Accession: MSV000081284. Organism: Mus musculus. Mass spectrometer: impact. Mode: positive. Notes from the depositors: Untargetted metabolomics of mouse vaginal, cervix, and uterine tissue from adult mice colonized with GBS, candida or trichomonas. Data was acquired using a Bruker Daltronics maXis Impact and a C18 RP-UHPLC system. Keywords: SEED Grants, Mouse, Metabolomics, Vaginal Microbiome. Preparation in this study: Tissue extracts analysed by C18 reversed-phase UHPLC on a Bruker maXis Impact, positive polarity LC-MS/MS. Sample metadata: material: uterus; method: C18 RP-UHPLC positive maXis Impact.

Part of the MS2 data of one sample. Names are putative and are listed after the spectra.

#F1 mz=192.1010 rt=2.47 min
{Mz:107.0487; i:152; ann:C7H7O+ | Mz:107.0736; i:229; ann:C7H9N+• | Mz:108.0796; i:234 | Mz:134.0594; i:329; ann:C8H8NO+ | Mz:135.0424; i:224 | Mz:149.0828; i:317; ann:C9H11NO+• | Mz:150.0909; i:661; ann:C9H12NO+ | Mz:174.0915; i:45; ann:C11H12NO+ | Mz:192.1006; i:999; ann:C11H14NO2+ precursor}
#F2 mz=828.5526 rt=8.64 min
{Mz:86.0974; i:89 | Mz:146.9812; i:647; ann:C2H5NaO4P+ | Mz:164.9921; i:66; ann:C2H7NaO5P+ | Mz:184.0724; i:999 | Mz:185.0742; i:35 | Mz:207.9973; i:22 | Mz:305.9767; i:29 | Mz:441.2317; i:40 | Mz:478.3305; i:47 | Mz:513.2427; i:36 | Mz:623.5032; i:153 | Mz:624.5050; i:78 | Mz:627.5381; i:62 | Mz:628.5372; i:27 | Mz:645.4857; i:848 | Mz:646.4875; i:384 | Mz:647.4953; i:84 | Mz:649.5153; i:240 | Mz:650.5203; i:78 | Mz:769.4783; i:651; ann:C43H71NaO8P+ | Mz:770.4806; i:386 | Mz:771.4874; i:81 | Mz:772.4924; i:22 | Mz:773.5105; i:232 | Mz:774.5035; i:52 | Mz:826.5865; i:23 | Mz:828.5519; i:903; ann:C46H80NNaO8P+ precursor}
#F3 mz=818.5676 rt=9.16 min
{Mz:86.0980; i:78 | Mz:146.9807; i:350 | Mz:162.9566; i:71 | Mz:184.0720; i:999 | Mz:185.0760; i:59 | Mz:526.3306; i:42; ann:C28H49NO6P+ | Mz:599.5021; i:109; ann:C39H67O4+ | Mz:621.4839; i:187; ann:C34H70O7P+ | Mz:622.4774; i:55 | Mz:649.5160; i:92; ann:C36H74O7P+ | Mz:674.5208; i:47 | Mz:745.4743; i:154 | Mz:746.4839; i:87 | Mz:756.5416; i:49 | Mz:757.5184; i:213; ann:C45H74O7P+ | Mz:758.5278; i:55 | Mz:761.4507; i:128 | Mz:762.4607; i:64 | Mz:771.5006; i:60 | Mz:772.4919; i:51 | Mz:773.5120; i:130; ann:C45H74O8P+ | Mz:774.5116; i:64 | Mz:782.5745; i:76 | Mz:804.5485; i:219 | Mz:805.5543; i:123 | Mz:815.5300; i:56 | Mz:816.5880; i:164 | Mz:818.5744; i:63; ann:C47H81NO8P+ precursor}
#F4 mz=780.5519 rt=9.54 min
{Mz:86.0971; i:98; ann:C5H12N+ | Mz:146.9812; i:999; ann:C2H5NaO4P+ | Mz:147.9853; i:21 | Mz:164.9916; i:64; ann:C2H7NaO5P+ | Mz:184.0723; i:439 | Mz:239.2365; i:27 | Mz:441.2388; i:28 | Mz:465.2373; i:28 | Mz:575.5035; i:216; ann:C37H67O4+ | Mz:576.5067; i:88 | Mz:577.5186; i:160 | Mz:578.5226; i:52 | Mz:597.4852; i:453 | Mz:598.4889; i:187 | Mz:599.5001; i:260; ann:C37H68NaO4+ | Mz:600.5043; i:77 | Mz:721.4782; i:449; ann:C39H71NaO8P+ | Mz:722.4820; i:212 | Mz:723.4926; i:326; ann:C39H73NaO8P+ | Mz:724.4962; i:106 | Mz:725.5002; i:24 | Mz:780.5519; i:731; ann:C42H80NNaO8P+ precursor}
#F5 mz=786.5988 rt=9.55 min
{Mz:86.0974; i:34 | Mz:124.9995; i:21 | Mz:146.9813; i:248 | Mz:184.0725; i:999 | Mz:185.0753; i:72 | Mz:577.5191; i:41; ann:C37H69O4+ | Mz:578.5219; i:64 | Mz:579.5248; i:22 | Mz:599.4997; i:58 | Mz:600.5032; i:112 | Mz:601.5063; i:26 | Mz:723.4935; i:48 | Mz:724.4958; i:142 | Mz:725.5007; i:40 | Mz:782.5672; i:60 | Mz:783.5701; i:258 | Mz:784.5743; i:88 | Mz:786.6000; i:69; ann:C44H85NO8P+ precursor}
#F6 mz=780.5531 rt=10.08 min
{Mz:86.0973; i:72; ann:C5H12N+ | Mz:146.9811; i:720; ann:C2H5NaO4P+ | Mz:164.9919; i:40; ann:C2H7NaO5P+ | Mz:184.0726; i:999 | Mz:185.0765; i:37 | Mz:575.5025; i:143 | Mz:576.5057; i:61 | Mz:577.5181; i:128 | Mz:578.5258; i:34 | Mz:597.4853; i:279 | Mz:598.4868; i:123 | Mz:599.5004; i:169; ann:C37H68NaO4+ | Mz:600.5059; i:66 | Mz:721.4773; i:262; ann:C39H71NaO8P+ | Mz:722.4800; i:132 | Mz:723.4929; i:188; ann:C39H73NaO8P+ | Mz:724.4960; i:62 | Mz:780.5538; i:441; ann:C42H80NNaO8P+ precursor}

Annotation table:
F1 (192.1010): Ion formula C11H14NO2+; adduct and structure open. Class: Pyridines and derivatives.
F2 (828.5526): Ion formula C46H80NNaO8P+; adduct and structure open. Class: Glycerophospholipids.
F3 (818.5676): Ion formula C47H81NO8P+; adduct and structure open. Class: Glycerophospholipids.
F4 (780.5519): Ion formula C42H80NNaO8P+; adduct and structure open. Class: Glycerophospholipids.
F5 (786.5988): Ion formula C44H85NO8P+; adduct and structure open. Class: Glycerophospholipids.
F6 (780.5531): Ion formula C42H80NNaO8P+; adduct and structure open. Class: Glycerophospholipids.
